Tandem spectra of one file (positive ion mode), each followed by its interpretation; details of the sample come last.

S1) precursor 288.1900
[129.100,100] (C6H13N2O+)
[157.097,87] (C7H13N2O2+)
[143.117,66] (C7H15N2O+)
[116.069,49] (C5H10NO2+)
[171.112,49] (C8H15N2O2+)
[86.095,48] (C5H12N+)
[288.192,35] (C13H26N3O4+ (precursor))
[132.099,33]
[130.063,18] (C9H8N+)
[144.119,15]
[87.097,12]
[120.081,12] (C8H10N+)
[128.104,11]
[95.046,9]
[232.175,9]
[278.157,8]
[226.135,7]
[84.082,7]
Result: Ion C13H26N3O4+, likely [M+H]+ of C13H25N3O4; structure open. RT 139 s.
Ranked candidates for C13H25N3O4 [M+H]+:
  Gly-Val-Leu, CC(C)CC(NC(=O)C(NC(=O)CN)C(C)C)C(=O)O, p=0.16
  Gly-Leu-Val, CC(C)CC(NC(=O)CN)C(=O)NC(C(=O)O)C(C)C, p=0.11
  Gly-Val-Ile, CCC(C)C(NC(=O)C(NC(=O)CN)C(C)C)C(=O)O, p=0.09
  Gly-Ile-Val, CCC(C)C(NC(=O)CN)C(=O)NC(C(=O)O)C(C)C, p=0.07
  something else, p=0.57

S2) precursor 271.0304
[156.009,100] (C6H6NO2S+ (piece *S(=O)(=O)c1ccc(N)cc1))
[271.030,53] (C9H11N4O2S2+ (precursor))
[108.042,13] (C4H4N4+•)
[92.047,9]
[157.012,8]
[116.026,3]
[158.007,2] (C6H8NS2+)
Result: C9H10N4O2S2, seen as [M+H]+. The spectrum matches sulfamethizole, Cc1nnc(NS(=O)(=O)c2ccc(N)cc2)s1 (MSI level 2). Belongs to Benzenoids / Benzene and substituted derivatives. RT 149 s.

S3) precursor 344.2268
[327.200,100] (C14H31O8+ (NH3 lost))
[89.058,35]
[133.084,34]
[328.203,16]
[177.111,12] (C8H17O4+ (piece *CCOCCOCCOCCO))
[344.224,7] (C14H34NO8+ (precursor))
[283.174,4]
[221.137,3]
[239.146,3]
Result: heptaethylene glycol, OCCOCCOCCOCCOCCOCCOCCO; C14H30O8, [M+NH4]+. No standard was run. RT 139 s.
Ranked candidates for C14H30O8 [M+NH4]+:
  heptaethylene glycol, OCCOCCOCCOCCOCCOCCOCCO, p=0.97
  something else, p=0.03

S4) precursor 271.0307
[156.010,100] (C6H6NO2S+ (piece *S(=O)(=O)c1ccc(N)cc1))
[271.029,49] (C9H11N4O2S2+ (precursor))
[108.043,12] (C6H6NO+)
[92.046,11]
[157.011,4]
[158.006,2]
[116.025,2]
Result: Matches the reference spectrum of sulfamethizole. Formula C9H10N4O2S2, ion [M+H]+, structure Cc1nnc(NS(=O)(=O)c2ccc(N)cc2)s1. (Benzenoids > Benzene and substituted derivatives). RT 148 s.

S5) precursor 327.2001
[327.200,100] (C14H31O8+ (precursor))
[133.084,97]
[89.058,85]
[177.110,37] (C8H17O4+ (piece *CCOCCOCCOCCO))
[221.136,8] (C10H21O5+ (piece *CCOCCOCCOCCOCCO))
[239.146,7] (C10H23O6+ (piece *OCCOCCOCCOCCOCCO))
[283.174,7] (C12H27O7+ (C2H4O lost))
[134.088,7]
[90.062,4]
[116.069,4]
[178.115,3]
[195.121,3]
[107.068,2]
[87.042,2]
Result: heptaethylene glycol, OCCOCCOCCOCCOCCOCCOCCO; C14H30O8, [M+H]+. No standard was run. Likely class: Organooxygen compounds. RT 140 s.
Ranked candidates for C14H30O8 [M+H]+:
  heptaethylene glycol, OCCOCCOCCOCCOCCOCCOCCO, p=0.96
  something else, p=0.04

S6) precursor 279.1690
[120.079,100] (C8H10N+)
[279.168,39] (C15H23N2O3+ (precursor))
[221.078,29]
[233.164,14]
[121.083,10]
[86.097,5]
[226.055,4]
[178.162,4]
[222.081,4]
[241.043,4]
[177.052,4]
[263.097,4]
[132.101,3]
[176.115,3]
[256.146,3]
[262.142,3]
[103.054,3]
[197.082,3]
Result: Ion C15H23N2O3+, likely [M+H]+ of C15H22N2O3; structure open. Likely class: Carboxylic acids and derivatives. RT 154 s.

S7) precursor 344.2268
[327.200,100] (C14H31O8+ (NH3 lost))
[133.084,35]
[89.058,30]
[177.110,15] (C8H17O4+ (piece *CCOCCOCCOCCO))
[328.203,14]
[344.227,7] (C14H34NO8+ (precursor))
[221.136,4]
[283.172,3]
[239.146,2]
[134.088,2]
Result: heptaethylene glycol, OCCOCCOCCOCCOCCOCCOCCO; C14H30O8, [M+NH4]+. No standard was run. Likely class: Organooxygen compounds. RT 140 s.
Ranked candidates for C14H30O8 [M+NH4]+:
  heptaethylene glycol, OCCOCCOCCOCCOCCOCCOCCO, p=0.97
  something else, p=0.03

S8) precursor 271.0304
[156.009,100] (C6H6NO2S+ (piece *S(=O)(=O)c1ccc(N)cc1))
[271.029,48] (C9H11N4O2S2+ (precursor))
[108.042,15] (C4H4N4+•)
[92.048,10]
[157.013,9]
[116.025,5]
[158.007,2] (C6H8NS2+)
Result: Neutral formula C9H10N4O2S2 ([M+H]+); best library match sulfamethizole, SMILES Cc1nnc(NS(=O)(=O)c2ccc(N)cc2)s1. RT 151 s.

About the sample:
Organism or sample type: Homo sapiens
Mass spectrometer: maXis impact HD
Study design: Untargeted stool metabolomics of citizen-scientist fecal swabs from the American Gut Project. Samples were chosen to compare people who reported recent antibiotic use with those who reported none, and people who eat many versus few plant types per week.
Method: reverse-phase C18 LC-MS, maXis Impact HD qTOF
Material: stool (fecal swab)
Extract: 90% ethanol-water
Project: American Gut Phase 1 - Metabolomics
Repository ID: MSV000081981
